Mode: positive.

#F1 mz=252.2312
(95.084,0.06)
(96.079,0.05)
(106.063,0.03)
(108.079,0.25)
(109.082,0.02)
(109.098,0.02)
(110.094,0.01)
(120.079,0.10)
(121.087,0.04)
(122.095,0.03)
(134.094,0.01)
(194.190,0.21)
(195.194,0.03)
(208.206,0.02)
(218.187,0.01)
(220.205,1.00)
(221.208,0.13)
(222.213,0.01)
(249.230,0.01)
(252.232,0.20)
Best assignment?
Composition C16H30NO+; not identified further. tR 7.7 min.
Assigned peaks: 95.084 = C7H11+ | 96.079 = C6H10N+ | 108.079 = C7H10N+ | 120.079 = C8H10N+ | 194.190 = C13H24N+ (loss of C3H6O) | 220.205 = C15H26N+ (loss of CH4O) | 252.232 = precursor

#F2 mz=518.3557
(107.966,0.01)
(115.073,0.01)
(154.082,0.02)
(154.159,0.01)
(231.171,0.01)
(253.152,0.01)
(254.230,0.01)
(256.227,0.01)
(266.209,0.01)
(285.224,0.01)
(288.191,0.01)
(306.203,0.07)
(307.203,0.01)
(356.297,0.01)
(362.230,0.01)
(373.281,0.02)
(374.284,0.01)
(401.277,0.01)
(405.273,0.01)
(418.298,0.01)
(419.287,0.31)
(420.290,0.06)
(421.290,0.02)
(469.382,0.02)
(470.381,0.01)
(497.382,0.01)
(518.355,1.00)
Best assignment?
Ion C27H49N3NaO5+, likely [M+Na]+ of C27H49N3O5; structure open. Likely class: Carboxylic acids and derivatives. tR 11.0 min.

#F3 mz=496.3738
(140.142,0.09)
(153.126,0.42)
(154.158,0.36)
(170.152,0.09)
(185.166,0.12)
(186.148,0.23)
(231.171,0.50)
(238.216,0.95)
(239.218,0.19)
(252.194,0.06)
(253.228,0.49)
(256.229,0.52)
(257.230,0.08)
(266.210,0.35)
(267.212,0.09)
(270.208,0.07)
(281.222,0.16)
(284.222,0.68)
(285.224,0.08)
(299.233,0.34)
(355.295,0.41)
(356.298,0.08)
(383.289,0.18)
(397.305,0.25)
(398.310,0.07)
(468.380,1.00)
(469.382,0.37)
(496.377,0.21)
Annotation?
Neutral formula C27H49N3O5 ([M+H]+); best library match Xefoampeptide B, SMILES CCCCCCCC1CC(=O)NC(CC(C)C)C(=O)NC(CC(C)C)C(=O)NC(C(C)C)C(=O)O1. Stereochemistry is not determined. Belongs to Organic acids and derivatives / Peptidomimetics. tR 10.9 min.
Assigned peaks: 140.142 = C9H18N+ | 153.126 = C10H17O+ | 154.158 = C10H20N+ | 170.152 = C10H20NO+ | 186.148 = C10H20NO2+ | 231.171 = C16H23O+ | 238.216 = C15H28NO+ | 266.210 = C16H28NO2+ | 281.222 = C16H29N2O2+ | 284.222 = C16H30NO3+ | 299.233 = C16H31N2O3+

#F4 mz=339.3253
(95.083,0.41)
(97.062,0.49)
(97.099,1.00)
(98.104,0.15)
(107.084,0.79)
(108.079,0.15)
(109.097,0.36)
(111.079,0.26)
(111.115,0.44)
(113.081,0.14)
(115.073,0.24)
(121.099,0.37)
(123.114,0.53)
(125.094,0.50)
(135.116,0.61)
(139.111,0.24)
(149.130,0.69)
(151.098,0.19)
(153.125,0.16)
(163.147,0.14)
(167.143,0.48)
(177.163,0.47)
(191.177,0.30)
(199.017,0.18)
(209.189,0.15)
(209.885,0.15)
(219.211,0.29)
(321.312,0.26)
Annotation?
Composition C22H43O2+; not identified further. tR 13.0 min.
Assigned peaks: 95.083 = C7H11+ | 97.062 = C6H9O+ | 97.099 = C7H13+ | 107.084 = C8H11+ | 111.079 = C7H11O+ | 111.115 = C8H15+ | 115.073 = C6H11O2+ | 121.099 = C9H13+ | 123.114 = C9H15+ | 125.094 = C8H13O+ | 135.116 = C10H15+ | 139.111 = C9H15O+ | 149.130 = C11H17+ | 153.125 = C10H17O+ | 163.147 = C12H19+ | 167.143 = C11H19O+ | 177.163 = C13H21+ | 209.189 = C14H25O+ | 321.312 = C22H41O+ (loss of H2O)

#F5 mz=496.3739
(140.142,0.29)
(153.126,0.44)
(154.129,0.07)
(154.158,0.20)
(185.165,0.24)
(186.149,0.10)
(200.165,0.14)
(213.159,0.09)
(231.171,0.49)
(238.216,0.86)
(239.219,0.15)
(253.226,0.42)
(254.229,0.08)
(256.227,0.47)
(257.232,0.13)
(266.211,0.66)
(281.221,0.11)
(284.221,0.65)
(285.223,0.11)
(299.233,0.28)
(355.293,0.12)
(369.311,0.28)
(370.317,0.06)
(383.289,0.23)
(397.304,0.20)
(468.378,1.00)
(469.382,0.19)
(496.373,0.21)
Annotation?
C27H49N3O5, seen as [M+H]+. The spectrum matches Xefoampeptide B, CCCCCCCC1CC(=O)NC(CC(C)C)C(=O)NC(CC(C)C)C(=O)NC(C(C)C)C(=O)O1 (MSI level 2). Regioisomers cannot be ruled out by MS2. Belongs to Peptidomimetics. tR 11.0 min.
Assigned peaks: 140.142 = C9H18N+ | 153.126 = C10H17O+ | 154.158 = C10H20N+ | 185.165 = C10H21N2O+ | 213.159 = C11H21N2O2+ | 231.171 = C16H23O+ | 238.216 = C15H28NO+ | 253.226 = C15H29N2O+ | 256.227 = C15H30NO2+ | 266.211 = C16H28NO2+ | 281.221 = C16H29N2O2+ | 284.221 = C16H30NO3+ | 299.233 = C16H31N2O3+ | 397.304 = C22H41N2O4+ (loss of C5H9NO) | 468.378 = C26H50N3O4+ (loss of CO) | 496.373 = precursor

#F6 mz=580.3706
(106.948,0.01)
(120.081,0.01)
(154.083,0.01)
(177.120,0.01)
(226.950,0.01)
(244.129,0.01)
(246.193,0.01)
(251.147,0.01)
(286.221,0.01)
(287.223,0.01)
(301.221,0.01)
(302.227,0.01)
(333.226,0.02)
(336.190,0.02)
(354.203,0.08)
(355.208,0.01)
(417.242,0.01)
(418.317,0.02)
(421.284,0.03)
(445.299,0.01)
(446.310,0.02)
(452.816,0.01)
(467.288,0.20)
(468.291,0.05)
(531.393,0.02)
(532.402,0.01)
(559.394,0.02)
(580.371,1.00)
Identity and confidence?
Ion C32H51N3NaO5+, likely [M+Na]+ of C32H51N3O5; structure open. Likely class: Peptidomimetics. Another ion of the same compound would help confirm this. tR 11.7 min.
Assigned peaks: 120.081 = C8H10N+ | 154.083 = C6H13NNaO2+ | 177.120 = C7H17N2O3+ | 286.221 = C16H29N3Na+ | 302.227 = C16H32NO4+ | 580.371 = precursor

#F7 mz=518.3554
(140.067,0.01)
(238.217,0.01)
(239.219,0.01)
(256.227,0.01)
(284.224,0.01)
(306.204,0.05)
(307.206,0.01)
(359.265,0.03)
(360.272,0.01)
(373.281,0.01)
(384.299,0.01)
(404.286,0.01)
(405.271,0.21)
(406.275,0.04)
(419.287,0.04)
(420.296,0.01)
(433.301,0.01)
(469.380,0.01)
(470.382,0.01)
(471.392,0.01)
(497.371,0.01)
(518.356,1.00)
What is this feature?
Ion C27H49N3NaO5+, likely [M+Na]+ of C27H49N3O5; structure open. Likely class: Carboxylic acids and derivatives. tR 11.0 min.

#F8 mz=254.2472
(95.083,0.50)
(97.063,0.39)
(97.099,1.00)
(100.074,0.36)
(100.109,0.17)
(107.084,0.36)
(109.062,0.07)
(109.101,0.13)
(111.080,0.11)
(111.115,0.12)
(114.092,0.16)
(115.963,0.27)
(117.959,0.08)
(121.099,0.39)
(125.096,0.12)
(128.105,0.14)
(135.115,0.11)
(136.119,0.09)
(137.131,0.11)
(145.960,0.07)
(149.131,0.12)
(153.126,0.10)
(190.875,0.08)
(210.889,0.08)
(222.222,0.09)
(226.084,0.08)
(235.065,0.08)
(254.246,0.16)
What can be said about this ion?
Composition C16H32NO+; not identified further. tR 11.2 min.
Assigned peaks: 95.083 = C7H11+ | 97.063 = C6H9O+ | 97.099 = C7H13+ | 100.074 = C5H10NO+ | 107.084 = C8H11+ | 109.062 = C7H9O+ | 109.101 = C8H13+ | 111.080 = C7H11O+ | 111.115 = C8H15+ | 114.092 = C6H12NO+ | 121.099 = C9H13+ | 125.096 = C8H13O+ | 128.105 = C7H14NO+ | 135.115 = C10H15+ | 137.131 = C10H17+ | 153.126 = C10H17O+ | 254.246 = precursor

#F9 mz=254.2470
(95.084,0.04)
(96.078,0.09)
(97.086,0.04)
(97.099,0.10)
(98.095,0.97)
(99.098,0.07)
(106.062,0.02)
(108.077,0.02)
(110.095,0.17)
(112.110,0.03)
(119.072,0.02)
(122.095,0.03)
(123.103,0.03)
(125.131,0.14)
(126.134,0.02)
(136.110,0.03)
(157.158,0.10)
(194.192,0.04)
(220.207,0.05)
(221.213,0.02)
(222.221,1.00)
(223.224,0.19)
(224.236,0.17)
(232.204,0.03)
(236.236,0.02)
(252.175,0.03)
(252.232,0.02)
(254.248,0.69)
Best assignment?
Composition C16H32NO+; not identified further. tR 7.8 min.
Assigned peaks: 96.078 = C6H10N+ | 97.099 = C7H13+ | 98.095 = C6H12N+ | 110.095 = C7H12N+ | 125.131 = C9H17+ | 157.158 = C10H21O+ (loss of C6H11N) | 222.221 = C15H28N+ (loss of CH4O) | 224.236 = C15H30N+ (loss of CH2O) | 254.248 = precursor

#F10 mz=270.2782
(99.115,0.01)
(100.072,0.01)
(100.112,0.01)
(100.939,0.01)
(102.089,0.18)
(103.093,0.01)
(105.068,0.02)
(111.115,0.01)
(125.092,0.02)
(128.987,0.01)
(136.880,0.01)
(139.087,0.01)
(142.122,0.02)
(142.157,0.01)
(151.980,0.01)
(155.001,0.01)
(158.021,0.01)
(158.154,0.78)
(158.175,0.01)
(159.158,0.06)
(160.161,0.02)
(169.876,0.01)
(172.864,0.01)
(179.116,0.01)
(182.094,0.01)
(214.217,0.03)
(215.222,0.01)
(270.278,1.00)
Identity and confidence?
Ion C17H36NO+, likely [M+H]+ of C17H35NO; structure open. tR 11.2 min.
Assigned peaks: 102.089 = C5H12NO+ | 158.154 = C9H20NO+ | 214.217 = C13H28NO+ (loss of C4H8) | 270.278 = precursor
Chance of each structure for C17H35NO [M+H]+: N-octylnonanamide, CCCCCCCCNC(=O)CCCCCCCC 14% | N-(2-ethylhexyl)-3,5,5-trimethylhexanamide, CCCCC(CC)CNC(=O)CC(C)CC(C)(C)C 9% | 7-methyl-N-octyloctanamide, CCCCCCCCNC(=O)CCCCCC(C)C 6% | not listed 71%

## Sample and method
Organism or sample type: Xenorhabdus
MS platform: impact
Preparation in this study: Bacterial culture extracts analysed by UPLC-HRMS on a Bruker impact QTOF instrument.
Data set: Xenorhabdus Photorhabdus GoetheUni
